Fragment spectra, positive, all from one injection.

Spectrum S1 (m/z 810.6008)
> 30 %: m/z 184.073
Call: Lipid: PC 38:4 (C46H84NO8P, [M+H]+). Retention time: 22.5 min. Energy setting: 27.5.

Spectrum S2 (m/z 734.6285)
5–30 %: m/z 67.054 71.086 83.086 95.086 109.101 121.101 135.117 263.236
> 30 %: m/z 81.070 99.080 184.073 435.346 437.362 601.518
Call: Level 3: TG 42:3 | C45H80O6 | [M+NH4]+. Retention time: 22.5 min. Energy setting: 27.5.
Fragment ions: 67.054: C5H7+ | 71.086: C5H11+ | 81.070: C6H9+ | 83.086: C6H11+ | 95.086: C7H11+ | 99.080: C6H11O+ | 109.101: C8H13+ | 121.101: C9H13+ | 135.117: C10H15+ | 263.236: C18H31O+ | 435.346: C27H47O4+ | 437.362: C27H49O4+ | 601.518: C39H69O4+

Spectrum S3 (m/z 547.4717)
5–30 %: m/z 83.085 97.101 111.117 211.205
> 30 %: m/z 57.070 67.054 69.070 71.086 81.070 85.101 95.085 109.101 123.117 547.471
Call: Likely formula C35H64O5 ([M+H-H2O]+, ion C35H63O4+). Class: Glycerolipids. Retention time: 22.5 min. Energy setting: 27.5.
Fragment ions: 57.070: C4H9+ | 67.054: C5H7+ | 69.070: C5H9+ | 71.086: C5H11+ | 81.070: C6H9+ | 83.085: C6H11+ | 85.101: C6H13+ | 95.085: C7H11+ | 97.101: C7H13+ | 109.101: C8H13+ | 111.117: C8H15+ | 123.117: C9H15+ | 211.205: C14H27O+ | 547.471: C35H63O4+ (precursor)

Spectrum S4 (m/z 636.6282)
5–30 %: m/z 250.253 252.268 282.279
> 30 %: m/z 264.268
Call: Level 3: Cer 18:1;O2/23:0 | C41H81NO3 | [M+H]+. Retention time: 22.6 min. Energy setting: 27.5.
Fragment ions: 250.253: C17H32N+ | 252.268: C17H34N+ | 264.268: C18H34N+ | 282.279: C18H36NO+

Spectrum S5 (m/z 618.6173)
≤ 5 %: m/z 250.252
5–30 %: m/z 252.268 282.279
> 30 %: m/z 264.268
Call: Cer 18:1;O2/23:0, C41H81NO3, [M+H-H2O]+; ceramide by its class-specific fragments. Retention time: 22.6 min. Energy setting: 27.5.
Fragment ions: 250.252: C17H32N+ | 252.268: C17H34N+ | 264.268: C18H34N+ | 282.279: C18H36NO+

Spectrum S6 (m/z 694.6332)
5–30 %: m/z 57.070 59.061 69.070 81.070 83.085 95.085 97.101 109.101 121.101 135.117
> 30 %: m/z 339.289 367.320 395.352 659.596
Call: Fragments are those of a diacylglycerol. Mass fits DG 40:2, C43H80O5, as [M+NH4]+. Retention time: 22.6 min. Energy setting: 27.5.
Fragment ions: 57.070: C4H9+ | 69.070: C5H9+ | 81.070: C6H9+ | 83.085: C6H11+ | 95.085: C7H11+ | 97.101: C7H13+ | 109.101: C8H13+ | 121.101: C9H13+ | 135.117: C10H15+ | 339.289: C21H39O3+ | 367.320: C23H43O3+ | 395.352: C25H47O3+ | 659.596: C43H79O4+ (H2O + NH3 lost)

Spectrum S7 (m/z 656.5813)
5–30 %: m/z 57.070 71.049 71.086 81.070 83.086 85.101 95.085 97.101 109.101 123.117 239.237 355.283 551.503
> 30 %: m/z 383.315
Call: Likely formula C39H74O6 ([M+NH4]+, ion C39H78NO6+). Class: Glycerolipids. Retention time: 22.6 min. Energy setting: 27.5.
Fragment ions: 57.070: C4H9+ | 71.049: C4H7O+ | 71.086: C5H11+ | 81.070: C6H9+ | 83.086: C6H11+ | 85.101: C6H13+ | 95.085: C7H11+ | 97.101: C7H13+ | 109.101: C8H13+ | 123.117: C9H15+ | 239.237: C16H31O+ | 355.283: C21H39O4+ | 383.315: C23H43O4+ | 551.503: C35H67O4+

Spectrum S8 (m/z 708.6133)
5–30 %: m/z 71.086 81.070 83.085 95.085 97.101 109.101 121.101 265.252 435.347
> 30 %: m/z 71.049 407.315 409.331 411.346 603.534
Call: [M+NH4]+ of TG 40:2, C43H78O6 (rule-based lipid annotation). Retention time: 22.6 min. Energy setting: 27.5.
Fragment ions: 71.049: C4H7O+ | 71.086: C5H11+ | 81.070: C6H9+ | 83.085: C6H11+ | 95.085: C7H11+ | 97.101: C7H13+ | 109.101: C8H13+ | 121.101: C9H13+ | 265.252: C18H33O+ | 407.315: C25H43O4+ | 409.331: C25H45O4+ | 411.346: C25H47O4+ | 435.347: C27H47O4+ | 603.534: C39H71O4+

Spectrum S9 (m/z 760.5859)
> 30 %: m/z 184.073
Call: PC 34:1, C42H82NO8P, [M+H]+; phosphatidylcholine by its class-specific fragments. Retention time: 22.6 min. Energy setting: 27.5.

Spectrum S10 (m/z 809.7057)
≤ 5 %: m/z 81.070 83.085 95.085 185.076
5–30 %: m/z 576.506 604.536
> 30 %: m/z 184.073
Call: No confident match or formula. Retention time: 22.6 min. Energy setting: 27.5.

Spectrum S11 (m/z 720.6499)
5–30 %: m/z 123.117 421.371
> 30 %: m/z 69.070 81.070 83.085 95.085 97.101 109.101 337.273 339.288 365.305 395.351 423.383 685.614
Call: Ion formula C45H86NO5+; adduct and structure open. Class: Glycerolipids. Retention time: 22.7 min. Energy setting: 27.5.
Fragment ions: 69.070: C5H9+ | 81.070: C6H9+ | 83.085: C6H11+ | 95.085: C7H11+ | 97.101: C7H13+ | 109.101: C8H13+ | 123.117: C9H15+ | 337.273: C21H37O3+ | 339.288: C21H39O3+ | 365.305: C23H41O3+ | 395.351: C25H47O3+ | 423.383: C27H51O3+ | 685.614: C45H81O4+ (H2O + NH3 lost)

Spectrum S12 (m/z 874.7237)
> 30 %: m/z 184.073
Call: [M+H]+ of PC 42:0, C50H100NO8P (rule-based lipid annotation). Sum composition; the individual chains are not resolved. Retention time: 22.7 min. Energy setting: 27.5.

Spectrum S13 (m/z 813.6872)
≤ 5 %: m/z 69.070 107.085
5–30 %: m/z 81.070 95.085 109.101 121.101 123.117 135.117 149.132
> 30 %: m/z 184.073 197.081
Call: Lipid: SM 42:2;O2 (C47H93N2O6P, [M+H]+). Only the total of carbons and double bonds is known. Retention time: 22.7 min. Energy setting: 27.5.
Fragment ions: 69.070: C5H9+ | 81.070: C6H9+ | 95.085: C7H11+ | 107.085: C8H11+ | 109.101: C8H13+ | 121.101: C9H13+ | 123.117: C9H15+ | 135.117: C10H15+ | 149.132: C11H17+

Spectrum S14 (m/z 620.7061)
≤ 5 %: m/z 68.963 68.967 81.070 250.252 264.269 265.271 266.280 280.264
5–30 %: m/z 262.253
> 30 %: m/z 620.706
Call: Unassigned. Retention time: 22.7 min. Energy setting: 27.5.

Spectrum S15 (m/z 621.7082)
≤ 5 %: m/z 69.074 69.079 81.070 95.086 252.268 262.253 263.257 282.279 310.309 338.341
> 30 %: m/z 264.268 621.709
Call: Unknown. Retention time: 22.7 min. Energy setting: 27.5.

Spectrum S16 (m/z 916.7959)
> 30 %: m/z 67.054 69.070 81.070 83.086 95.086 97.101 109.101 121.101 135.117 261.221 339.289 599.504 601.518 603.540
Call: Ion formula C57H106NO7+; adduct and structure open. Class: Glycerolipids. Retention time: 22.7 min. Energy setting: 27.5.
Fragment ions: 67.054: C5H7+ | 69.070: C5H9+ | 81.070: C6H9+ | 83.086: C6H11+ | 95.086: C7H11+ | 97.101: C7H13+ | 109.101: C8H13+ | 121.101: C9H13+ | 135.117: C10H15+ | 261.221: C18H29O+ | 339.289: C21H39O3+ | 599.504: C39H67O4+ | 601.518: C39H69O4+

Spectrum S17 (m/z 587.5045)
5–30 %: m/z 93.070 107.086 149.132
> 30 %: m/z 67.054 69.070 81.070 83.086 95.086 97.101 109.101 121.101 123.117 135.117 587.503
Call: Ion formula probably C38H67O4+. Retention time: 22.7 min. Energy setting: 27.5.
Fragment ions: 67.054: C5H7+ | 69.070: C5H9+ | 81.070: C6H9+ | 83.086: C6H11+ | 93.070: C7H9+ | 95.086: C7H11+ | 97.101: C7H13+ | 107.086: C8H11+ | 109.101: C8H13+ | 121.101: C9H13+ | 123.117: C9H15+ | 135.117: C10H15+ | 149.132: C11H17+ | 587.503: C38H67O4+ (precursor)

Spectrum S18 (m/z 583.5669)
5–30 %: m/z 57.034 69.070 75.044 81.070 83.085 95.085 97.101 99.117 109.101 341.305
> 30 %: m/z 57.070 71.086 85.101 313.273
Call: Ion formula C37H75O4+; adduct and structure open. Class: Glycerolipids. Retention time: 22.7 min. Energy setting: 27.5.
Fragment ions: 57.034: C3H5O+ | 57.070: C4H9+ | 69.070: C5H9+ | 71.086: C5H11+ | 75.044: C3H7O2+ | 81.070: C6H9+ | 83.085: C6H11+ | 85.101: C6H13+ | 95.085: C7H11+ | 97.101: C7H13+ | 99.117: C7H15+ | 109.101: C8H13+ | 313.273: C19H37O3+ | 341.305: C21H41O3+

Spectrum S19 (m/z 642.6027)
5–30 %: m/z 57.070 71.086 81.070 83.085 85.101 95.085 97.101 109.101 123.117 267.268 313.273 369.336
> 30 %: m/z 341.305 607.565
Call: Level 3: DG 18:0_18:0 | C39H76O5 | [M+NH4]+. Retention time: 22.7 min. Energy setting: 27.5.
Fragment ions: 57.070: C4H9+ | 71.086: C5H11+ | 81.070: C6H9+ | 83.085: C6H11+ | 85.101: C6H13+ | 95.085: C7H11+ | 97.101: C7H13+ | 109.101: C8H13+ | 123.117: C9H15+ | 267.268: C18H35O+ | 313.273: C19H37O3+ | 341.305: C21H41O3+ | 369.336: C23H45O3+ | 607.565: C39H75O4+ (H2O + NH3 lost)

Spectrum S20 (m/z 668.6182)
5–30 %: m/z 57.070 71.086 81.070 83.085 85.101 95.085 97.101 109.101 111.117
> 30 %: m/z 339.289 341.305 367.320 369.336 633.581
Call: Level 3: DG 38:1 | C41H78O5 | [M+NH4]+. Only the total of carbons and double bonds is known. Retention time: 22.8 min. Energy setting: 27.5.
Fragment ions: 57.070: C4H9+ | 71.086: C5H11+ | 81.070: C6H9+ | 83.085: C6H11+ | 85.101: C6H13+ | 95.085: C7H11+ | 97.101: C7H13+ | 109.101: C8H13+ | 111.117: C8H15+ | 339.289: C21H39O3+ | 341.305: C21H41O3+ | 367.320: C23H43O3+ | 369.336: C23H45O3+ | 633.581: C41H77O4+ (H2O + NH3 lost)

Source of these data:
MS platform: Thermo Q Exactive Orbitrap
Run type: pooled QC
Method: positive mode
This injection: chromatography: Reversed phase; Imtakt Cadenza CD-C18 (150 x 2.1mm, 3um); genotype: WT; material: Heart; treatment: High Fat Diet
Title: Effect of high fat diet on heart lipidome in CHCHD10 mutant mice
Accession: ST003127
